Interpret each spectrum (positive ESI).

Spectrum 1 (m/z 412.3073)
412.3066|10000 <C23H42NO5+ precursor>
121.1013|3579 <C9H13+>
180.9898|3435
85.0286|2476 <C4H5O2+>
109.1014|2218 <C8H13+>
135.1170|2145 <C10H15+>
81.0701|2086 <C6H9+>
191.1796|2021 <C14H23+>
95.0857|2008 <C7H11+>
93.0700|1708 <C7H9+>
Annotation: [M+H]+ of CAR 16:2;O, C23H41NO5 (rule-based lipid annotation). Retention 220 s.

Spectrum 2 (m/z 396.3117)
85.0286|10000 <C4H5O2+>
396.3114|4900 <C23H42NO4+ precursor>
60.0813|1531 <C3H10N+>
69.0703|706 <C5H9+>
95.0856|528 <C7H11+>
81.0701|470 <C6H9+>
83.0858|430 <C6H11+>
261.1099|421
86.0319|356
97.1013|348
Annotation: Composition C23H42NO4+; not identified further. Class: Fatty Acyls. Estimated probability 1.00. Retention 229 s.

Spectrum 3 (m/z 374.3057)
356.2954|10000 <C24H38NO+ loss of H2O>
339.2687|4736 <C24H35O+ loss of H2O + NH3>
100.0758|4382
321.2580|2900 <C24H33+ loss of 2 H2O + NH3>
357.2989|2788
201.1640|2203 <C15H21+ loss of C9H19NO2>
175.1483|2102 <C13H19+ loss of C11H21NO2>
161.1328|1917 <C12H17+>
149.1328|1696 <C11H17+>
147.1170|1625 <C11H15+>
Annotation: Level 3: related to the [M+H-H2O]+ ion of ChenoDeoxyCholic acid, CC(CCC(=O)O)C1CCC2C3C(O)CC4CC(O)CCC4(C)C3CCC12C, with +HN -O (-0.9840 Da). Ion formula C24H40NO2+. Suggests O replaced by NH (such as acid to amide). The link is tentative. Retention 203 s.

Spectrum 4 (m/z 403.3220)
385.3105|10000 <C26H41O2+ loss of H2O>
386.3138|3477
129.0912|3389 <C7H13O2+>
95.0857|3254 <C7H11+>
145.1014|3210 <C11H13+>
253.1953|2720
159.1171|2629 <C12H15+>
81.0702|2316 <C6H9+>
107.0857|2194 <C8H11+>
367.2997|2103 <C26H39O+ loss of 2 H2O>
Annotation: Composition C26H43O3+; not identified further. Class: Steroids and steroid derivatives. Estimated probability 1.00. Retention 193 s.

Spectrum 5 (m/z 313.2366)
81.0702|10000 <C6H9+>
277.2161|9023 <C18H29O2+ loss of 2 H2O>
93.0700|8223 <C7H9+>
95.0856|7710 <C7H11+>
109.1013|5752 <C8H13+>
67.0547|5605 <C5H7+>
71.0859|5386 <C5H11+>
231.2111|4990 <C17H27+ loss of CH6O4>
121.1014|4893 <C9H13+ loss of C9H20O4>
57.0705|4622 <C4H9+>
Annotation: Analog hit: Protolichesterinic acid | C=C1C(=O)OC(CCCCCCCCCCCCC)C1C(=O)O | [M+H]+ | delta -12.0000 | -C. Formula C18H32O4, [M+H]+. The formula is firmer than the structure. Retention 205 s.

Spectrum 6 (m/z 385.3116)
85.0286|10000 <C4H5O2+>
385.3115|9858 <C26H41O2+ precursor>
81.0702|9473 <C6H9+>
95.0857|9448 <C7H11+>
121.1014|8438 <C9H13+>
163.1484|7837 <C12H19+>
107.0858|7197 <C8H11+>
109.1013|6318 <C8H13+>
93.0701|6250 <C7H9+>
60.0813|5488
Annotation: Composition C26H41O2+; not identified further. Class: Steroids and steroid derivatives. Estimated probability 1.00. Possibly an in-source product of scan 4. Retention 194 s.

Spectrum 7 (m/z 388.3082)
85.0287|10000 <C4H5O2+>
388.3065|6758 <C21H42NO5+ precursor>
89.0599|2529
95.0857|2063 <C7H11+>
165.0912|1816 <C10H13O2+>
81.0701|1714 <C6H9+>
133.0862|1438
109.1014|1399 <C8H13+>
60.0813|1138 <C3H10N+>
107.0855|1084 <C8H11+>
Annotation: Lipid: CAR 14:0;O (C21H41NO5, [M+H]+). Retention 210 s.

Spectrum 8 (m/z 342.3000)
306.2787|10000 <C20H36NO+ loss of 2 H2O>
163.0756|8770
324.2899|5728 <C20H38NO2+ loss of H2O>
105.0336|5635 <C7H5O+>
307.2833|2303
124.0758|1617 <C7H10NO+>
276.2684|1531 <C19H34N+ loss of CH6O3>
95.0856|1492 <C7H11+>
325.2931|1370
81.0701|1362 <C6H9+>
Annotation: C20H40NO3+; most likely C20H39NO3 as [M+H]+. No structure assigned. Estimated probability 0.95. Retention 235 s.

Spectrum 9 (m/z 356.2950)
356.2957|10000 <C24H38NO+ precursor>
339.2686|5107 <C24H35O+ loss of NH3>
100.0758|4727 <C5H10NO+>
201.1641|3699 <C15H21+ loss of C9H17NO>
321.2581|2891 <C24H33+ loss of H2O + NH3>
175.1485|2629 <C13H19+ loss of C11H19NO>
161.1327|2578 <C12H17+ loss of C12H21NO>
215.1798|2573 <C16H23+ loss of C8H15NO>
107.0857|2495 <C8H11+>
149.1328|2324 <C11H17+>
Annotation: Composition C24H38NO+; not identified further. Class: Steroids and steroid derivatives. Estimated probability 0.99. Possibly an in-source product of scan 3. Retention 204 s.

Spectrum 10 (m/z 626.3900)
415.3210|10000 <C27H43O3+>
397.3105|7246 <C27H41O2+>
433.3319|4424 <C27H45O4+ loss of C6H11NO6>
97.0650|3025 <C6H9O+>
379.3005|2620
141.0186|2546 <C6H5O4+>
416.3251|2468
177.1277|1920 <C12H17O+>
398.3128|1644
434.3340|1549
Annotation: C33H56NO10+; most likely C33H52O10 as [M+NH4]+. No structure assigned. Class: Steroids and steroid derivatives. Estimated probability 0.91. Retention 191 s.

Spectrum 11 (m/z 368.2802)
85.0286|10000 <C4H5O2+>
368.2802|4370 <C21H38NO4+ precursor>
60.0813|1484 <C3H10N+>
189.1640|580 <C14H21+ loss of C7H17NO4>
81.0702|499 <C6H9+>
135.0207|445
95.0857|403 <C7H11+>
109.1013|402 <C8H13+>
123.1170|358
86.0320|346
Annotation: acylcarnitine; CAR 14:2; C21H37NO4; [M+H]+. Retention 210 s.

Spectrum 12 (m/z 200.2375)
200.2375|10000 <C13H30N+ precursor>
57.0704|1340 <C4H9+ loss of C9H21N>
71.0859|718 <C5H11+ loss of C8H19N>
128.9509|560
89.0235|355
85.1014|334 <C6H13+ loss of C7H17N>
74.0967|253 <C4H12N+ loss of C9H18>
146.9616|245
71.0131|245
109.1012|211
Annotation: Composition C13H30N+; not identified further. Class: Organonitrogen compounds. Estimated probability 0.98. Retention 208 s.

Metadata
Source: Homo sapiens
Acquired on: Q Exactive
Sample: method: C18 reverse phase, positive ESI, Q Exactive; time: day 7; extract: ethanol-water (9:1); material: feces
Tags: SEED, untargeted metabolomics, fecal
Accession: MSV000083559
